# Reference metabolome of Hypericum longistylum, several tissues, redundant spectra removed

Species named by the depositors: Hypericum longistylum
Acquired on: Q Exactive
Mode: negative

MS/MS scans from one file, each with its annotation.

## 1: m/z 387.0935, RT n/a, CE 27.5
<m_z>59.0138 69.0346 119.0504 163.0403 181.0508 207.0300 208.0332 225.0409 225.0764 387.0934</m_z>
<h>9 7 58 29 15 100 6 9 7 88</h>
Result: C16H19O11-; most likely C16H20O11 as [M-H]-. No structure assigned. Confidence 1.00.
Candidates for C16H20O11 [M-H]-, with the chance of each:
  O=C(O)C1=COC(OC2OC(CO)C(O)C(O)C2O)C2=C(C(=O)O)CCC12 0.35
  other 0.65

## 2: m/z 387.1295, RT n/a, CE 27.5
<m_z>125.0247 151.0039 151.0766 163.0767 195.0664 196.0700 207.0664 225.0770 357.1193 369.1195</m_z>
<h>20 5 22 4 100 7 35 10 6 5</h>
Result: Main product ions: 207.0664 C11H11O4-, 195.0664 C10H11O4-, 151.0766 C9H11O2-. C17H23O10-; most likely C17H24O10 as [M-H]-. No structure assigned. Class: Organooxygen compounds. Confidence 1.00.

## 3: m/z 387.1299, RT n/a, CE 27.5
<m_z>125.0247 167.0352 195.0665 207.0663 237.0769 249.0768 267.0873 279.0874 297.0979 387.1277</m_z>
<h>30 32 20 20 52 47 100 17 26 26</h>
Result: Fragments: 267.0873 C13H15O6-, 249.0768 C13H13O5-, 237.0769 C12H13O5-. C17H23O10-; most likely C17H24O10 as [M-H]-. No structure assigned. Confidence 0.99.
Candidates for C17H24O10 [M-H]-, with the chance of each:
  CCC(CO)C(=O)c1c(O)cc(O)c(C2OC(CO)C(O)C(O)C2O)c1O (in silico) 0.19
  other 0.81

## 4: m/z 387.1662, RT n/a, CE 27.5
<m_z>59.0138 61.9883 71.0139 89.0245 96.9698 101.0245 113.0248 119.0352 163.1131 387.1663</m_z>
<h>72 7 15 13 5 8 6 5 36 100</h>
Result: Assigned ions: 163.1131 C11H15O-, 113.0248 C5H5O3-, 101.0245 C4H5O3-, 89.0245 C3H5O3-, 71.0139 C3H3O2-, 59.0138 C2H3O2-. C18H27O9-; most likely C18H28O9 as [M-H]-. No structure assigned. Class: Fatty Acyls. Confidence 0.96.
Candidates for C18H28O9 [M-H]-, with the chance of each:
  12:4+3O fatty acyl hexoside, O=C(O)CC1CCC(=O)C1CC=CCCOC1OC(CO)C(O)C(O)C1O 0.30
  CC=CC(CC1C(=O)CCC1CC(=O)O)OC1OC(CO)C(O)C(O)C1O 0.07
  beta-Glucopyranosyl-11-hydroxyjasmonic acid, CC(C=CCC1C(=O)CCC1CC(=O)O)OC1OC(CO)C(O)C(O)C1O 0.05
  O=C(O)CC1CCC(=O)C1CC=CCCOC1C(CO)OC(O)C(O)C1O 0.04
  CCC=CCC1C(=O)CC(OC2OC(CO)C(O)C(O)C2O)C1CC(=O)O 0.04
  other 0.50

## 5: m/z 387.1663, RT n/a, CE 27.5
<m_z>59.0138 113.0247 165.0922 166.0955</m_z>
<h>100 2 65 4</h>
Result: C18H27O9-; most likely C18H28O9 as [M-H]-. No structure assigned. Confidence 0.80.

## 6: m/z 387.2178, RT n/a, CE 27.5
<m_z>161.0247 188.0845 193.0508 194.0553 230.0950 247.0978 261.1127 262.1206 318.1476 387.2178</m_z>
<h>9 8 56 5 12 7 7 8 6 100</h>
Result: Fragments: 261.1127 C15H17O4-, 247.0978 C14H15O4-, 193.0508 C10H9O4-, 161.0247 C9H5O3-. C23H31O5-; most likely C23H32O5 as [M-H]-. No structure assigned. Confidence 0.99.

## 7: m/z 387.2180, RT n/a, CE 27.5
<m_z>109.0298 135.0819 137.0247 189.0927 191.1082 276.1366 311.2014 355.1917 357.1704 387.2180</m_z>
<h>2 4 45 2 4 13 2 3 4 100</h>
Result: Peaks explained: 357.1704 C21H25O5-, 137.0247 C7H5O3-. C23H31O5-; most likely C23H32O5 as [M-H]-. No structure assigned. Confidence 0.92.

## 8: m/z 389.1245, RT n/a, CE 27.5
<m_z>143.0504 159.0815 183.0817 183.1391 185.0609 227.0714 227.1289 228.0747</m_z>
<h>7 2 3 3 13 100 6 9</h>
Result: Losses: C6H10O5 (an anhydrohexose) to 227.0714. C20H22O8, seen as [M-H]-. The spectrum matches Piceid, OC1C(CO)OC(Oc2cc(O)cc(C=Cc3ccc(O)cc3)c2)C(O)C1O (MSI level 2). A positional isomer or stereoisomer could give the same spectrum. (Stilbenes)

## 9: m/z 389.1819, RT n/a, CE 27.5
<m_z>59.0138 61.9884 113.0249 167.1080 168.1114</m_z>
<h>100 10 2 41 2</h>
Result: Assigned ions: 167.1080 C10H15O2-, 59.0138 C2H3O2-. Composition C18H29O9-; not identified further. Confidence 0.98.

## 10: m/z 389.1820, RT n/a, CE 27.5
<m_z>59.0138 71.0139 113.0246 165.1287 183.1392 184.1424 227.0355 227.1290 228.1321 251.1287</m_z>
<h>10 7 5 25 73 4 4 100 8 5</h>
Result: Assigned ions: 227.1290 C12H19O4-, 183.1392 C11H19O2-, 165.1287 C11H17O-, 59.0138 C2H3O2-. C18H29O9-; most likely C18H30O9 as [M-H]-. No structure assigned. Confidence 0.99.

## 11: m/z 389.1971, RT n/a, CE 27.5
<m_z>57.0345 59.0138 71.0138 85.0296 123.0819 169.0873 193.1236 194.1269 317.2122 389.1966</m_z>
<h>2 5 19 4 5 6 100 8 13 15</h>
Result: Best ion formula, uncertain: C22H29O6-. Confidence 0.80.

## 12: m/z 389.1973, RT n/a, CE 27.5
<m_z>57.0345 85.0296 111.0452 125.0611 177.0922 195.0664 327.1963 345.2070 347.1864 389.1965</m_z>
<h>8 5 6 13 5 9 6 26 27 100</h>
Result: Assigned ions: 347.1864 C20H27O5-, 345.2070 C21H29O4-, 327.1963 C21H27O3-, 195.0664 C10H11O4-, 125.0611 C7H9O2-, 57.0345 C3H5O-. Composition C22H29O6-; not identified further. Confidence 1.00.

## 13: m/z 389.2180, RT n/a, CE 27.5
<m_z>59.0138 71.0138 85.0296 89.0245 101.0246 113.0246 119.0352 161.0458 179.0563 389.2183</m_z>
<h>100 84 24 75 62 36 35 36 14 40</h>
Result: Peaks explained: 89.0245 C3H5O3-, 71.0138 C3H3O2-, 59.0138 C2H3O2-. C19H33O8-; most likely C19H34O8 as [M-H]-. No structure assigned. Class: Prenol lipids. Confidence 0.98.

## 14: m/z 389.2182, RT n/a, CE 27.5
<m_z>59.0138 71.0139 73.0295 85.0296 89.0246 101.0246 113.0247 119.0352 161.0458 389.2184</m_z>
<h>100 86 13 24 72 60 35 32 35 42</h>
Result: Fragment formulas: 101.0246 C4H5O3-, 89.0246 C3H5O3-, 71.0139 C3H3O2-, 59.0138 C2H3O2-. C19H33O8-; most likely C19H34O8 as [M-H]-. No structure assigned. Class: Prenol lipids. Confidence 0.98.

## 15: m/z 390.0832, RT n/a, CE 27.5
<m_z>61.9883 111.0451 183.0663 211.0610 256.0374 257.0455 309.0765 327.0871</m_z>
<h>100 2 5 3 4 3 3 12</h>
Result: Level 4: C18H16NO9-.

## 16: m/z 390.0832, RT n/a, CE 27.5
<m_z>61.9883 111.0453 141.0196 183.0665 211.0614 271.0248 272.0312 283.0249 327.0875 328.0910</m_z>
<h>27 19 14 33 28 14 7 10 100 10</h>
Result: Formula only (level 4): ion C18H16NO9-; adduct uncertain.

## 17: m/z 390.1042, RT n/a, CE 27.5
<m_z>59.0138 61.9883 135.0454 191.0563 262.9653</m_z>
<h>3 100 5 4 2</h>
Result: Peaks explained: 191.0563 C7H11O6-, 135.0454 C8H7O2-. Level 4: C15H20NO11-.

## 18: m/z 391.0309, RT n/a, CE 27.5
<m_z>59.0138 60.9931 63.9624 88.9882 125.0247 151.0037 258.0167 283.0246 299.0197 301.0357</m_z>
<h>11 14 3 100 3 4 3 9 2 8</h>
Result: Fragment formulas: 301.0357 C15H9O7-, 88.9882 C2HO4-, 60.9931 CHO3-, 59.0138 C2H3O2-. Level 4: C17H12O11 | [M-H]-.

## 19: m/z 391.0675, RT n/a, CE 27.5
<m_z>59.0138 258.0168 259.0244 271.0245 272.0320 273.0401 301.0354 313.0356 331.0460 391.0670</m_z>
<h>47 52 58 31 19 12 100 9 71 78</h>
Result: Assigned ions: 331.0460 C16H11O8-, 301.0354 C15H9O7-, 273.0401 C14H9O6-, 259.0244 C13H7O6-. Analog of Isomangiferin (O=c1c2cc(O)c(O)cc2oc2c(C3OC(CO)C(O)C(O)C3O)c(O)cc(O)c12); mass difference -30.0106, -CH2O. Ion C18H15O10-, neutral C18H16O10. The link is tentative.

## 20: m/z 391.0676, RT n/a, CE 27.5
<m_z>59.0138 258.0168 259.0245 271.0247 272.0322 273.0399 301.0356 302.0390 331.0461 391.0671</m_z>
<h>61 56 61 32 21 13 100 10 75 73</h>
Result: Fragments: 331.0461 C16H11O8-, 301.0356 C15H9O7-, 273.0399 C14H9O6-, 259.0245 C13H7O6-. Level 3: related to the [M-H]- ion of Isomangiferin, O=c1c2cc(O)c(O)cc2oc2c(C3OC(CO)C(O)C(O)C3O)c(O)cc(O)c12, with -CH2O (-30.0106 Da). Likely C18H16O10, observed as [M-H]-. The formula is firmer than the structure.

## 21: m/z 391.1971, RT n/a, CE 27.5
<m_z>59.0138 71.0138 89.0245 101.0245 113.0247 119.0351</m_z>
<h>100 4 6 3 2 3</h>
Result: Fragment formulas: 89.0245 C3H5O3-, 71.0138 C3H3O2-, 59.0138 C2H3O2-. Composition C18H31O9-; not identified further. Class: Fatty Acyls. Confidence 1.00.

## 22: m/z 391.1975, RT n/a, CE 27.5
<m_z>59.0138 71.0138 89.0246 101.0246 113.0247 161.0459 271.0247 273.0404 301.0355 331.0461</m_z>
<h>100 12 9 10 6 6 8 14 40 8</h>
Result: Main product ions: 101.0246 C4H5O3-, 89.0246 C3H5O3-, 71.0138 C3H3O2-, 59.0138 C2H3O2-. Composition C18H31O9-; not identified further. Confidence 1.00.

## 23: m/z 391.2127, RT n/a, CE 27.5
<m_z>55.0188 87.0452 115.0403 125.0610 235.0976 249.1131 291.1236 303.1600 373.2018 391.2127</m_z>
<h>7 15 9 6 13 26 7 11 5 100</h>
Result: Composition C22H31O6-; not identified further. Confidence 1.00.

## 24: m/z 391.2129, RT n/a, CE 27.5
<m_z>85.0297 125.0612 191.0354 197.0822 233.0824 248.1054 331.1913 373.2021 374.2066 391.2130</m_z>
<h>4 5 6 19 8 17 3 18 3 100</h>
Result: Peaks explained: 373.2021 C22H29O5-, 233.0824 C13H13O4-, 197.0822 C10H13O4-, 191.0354 C10H7O4-, 125.0612 C7H9O2-, 85.0297 C4H5O2-. Composition C22H31O6-; not identified further. Confidence 1.00.

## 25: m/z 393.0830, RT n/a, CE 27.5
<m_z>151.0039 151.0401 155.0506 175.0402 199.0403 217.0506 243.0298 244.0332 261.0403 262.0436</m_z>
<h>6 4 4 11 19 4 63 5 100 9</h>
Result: Peaks explained: 261.0403 C13H9O6-, 243.0298 C13H7O5-. C18H17O10-; most likely C18H18O10 as [M-H]-. No structure assigned. Class: Organooxygen compounds. Confidence 1.00.

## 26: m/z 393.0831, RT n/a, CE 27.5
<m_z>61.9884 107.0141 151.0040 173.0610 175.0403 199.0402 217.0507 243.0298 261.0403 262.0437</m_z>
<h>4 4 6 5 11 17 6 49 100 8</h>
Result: Fragment formulas: 261.0403 C13H9O6-, 243.0298 C13H7O5-, 199.0402 C12H7O3-. C18H17O10-; most likely C18H18O10 as [M-H]-. No structure assigned. Class: Organooxygen compounds. Confidence 1.00.

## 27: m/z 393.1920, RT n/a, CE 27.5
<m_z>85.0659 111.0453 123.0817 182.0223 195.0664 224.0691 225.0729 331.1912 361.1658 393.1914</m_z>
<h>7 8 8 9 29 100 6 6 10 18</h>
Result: Peaks explained: 361.1658 C20H25O6-, 195.0664 C10H11O4-, 123.0817 C8H11O-. Composition C21H29O7-; not identified further. Confidence 1.00.

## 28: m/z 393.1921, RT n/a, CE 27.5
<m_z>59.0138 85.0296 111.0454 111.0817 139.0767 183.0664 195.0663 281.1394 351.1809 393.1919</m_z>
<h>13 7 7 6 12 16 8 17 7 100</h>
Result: Peaks explained: 281.1394 C15H21O5-, 183.0664 C9H11O4-. Composition C21H29O7-; not identified further. Confidence 1.00.

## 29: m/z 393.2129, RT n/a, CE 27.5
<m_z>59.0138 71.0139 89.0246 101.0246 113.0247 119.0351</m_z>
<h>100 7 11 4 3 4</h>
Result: Assigned ions: 119.0351 C4H7O4-, 89.0246 C3H5O3-, 71.0139 C3H3O2-, 59.0138 C2H3O2-. Composition C18H33O9-; not identified further. Class: Fatty Acyls. Confidence 0.98.

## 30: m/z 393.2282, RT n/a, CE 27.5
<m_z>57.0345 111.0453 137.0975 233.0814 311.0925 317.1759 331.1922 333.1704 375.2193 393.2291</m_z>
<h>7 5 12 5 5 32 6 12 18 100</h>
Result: Fragments: 375.2193 C22H31O5-, 317.1759 C19H25O4-, 137.0975 C9H13O-. C22H33O6-; most likely C22H34O6 as [M-H]-. No structure assigned. Confidence 0.96.
